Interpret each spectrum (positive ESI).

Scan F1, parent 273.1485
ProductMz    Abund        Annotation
273.1484     32           precursor
217.0860     100          C13H13O3+ (C4H8 lost)
175.0752     14           C11H11O2+ (C6H10O lost)
175.0390     8            C10H7O3+ (C7H14 lost)
-> Composition C17H21O3+; not identified further. (p = 0.99). Retention time: 8.3 min.

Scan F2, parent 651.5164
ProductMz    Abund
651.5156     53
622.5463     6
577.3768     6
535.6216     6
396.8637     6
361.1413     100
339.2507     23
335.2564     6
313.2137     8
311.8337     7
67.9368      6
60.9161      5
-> Not annotated. Retention time: 8.4 min.

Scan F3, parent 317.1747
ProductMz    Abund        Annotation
317.1747     48           precursor
193.0495     100          C10H9O4+
175.0389     11           C10H7O3+
-> Composition C19H25O4+; not identified further. (p = 0.99). Retention time: 8.4 min.

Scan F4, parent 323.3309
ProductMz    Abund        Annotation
323.3306     73           precursor
123.1169     29
111.1168     29           C8H15+
109.1012     69           C8H13+
97.1012      58           C7H13+
95.0856      100          C7H11+
85.0650      25           C5H9O+
83.0856      50           C6H11+
81.0700      99           C6H9+
71.0495      97           C4H7O+
69.0702      41           C5H9+
67.0545      49           C5H7+
57.0704      34           C4H9+
55.0548      16           C4H7+
-> Composition C22H43O+; not identified further. (p = 0.99). Retention time: 8.4 min.

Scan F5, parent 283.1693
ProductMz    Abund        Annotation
283.1694     100          precursor
265.1584     24           C19H21O+ (H2O lost)
255.1744     10           C18H23O+ (CO lost)
237.1640     11           C18H21+ (CH2O2 lost)
223.1479     9            C17H19+ (C2H4O2 lost)
223.1118     8            C16H15O+ (C3H8O lost)
195.1164     10           C15H15+ (C4H8O2 lost)
185.0961     13           C13H13O+ (C6H10O lost)
183.1165     10           C14H15+
181.1004     11           C14H13+
145.1010     8            C11H13+
143.0853     8            C11H11+
95.0856      20           C7H11+
81.0699      9            C6H9+
-> Composition C19H23O2+; not identified further. (p = 1.00). Retention time: 8.5 min.

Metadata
Source given for the study: environmental samples
Mass spectrometer: Q Exactive
Run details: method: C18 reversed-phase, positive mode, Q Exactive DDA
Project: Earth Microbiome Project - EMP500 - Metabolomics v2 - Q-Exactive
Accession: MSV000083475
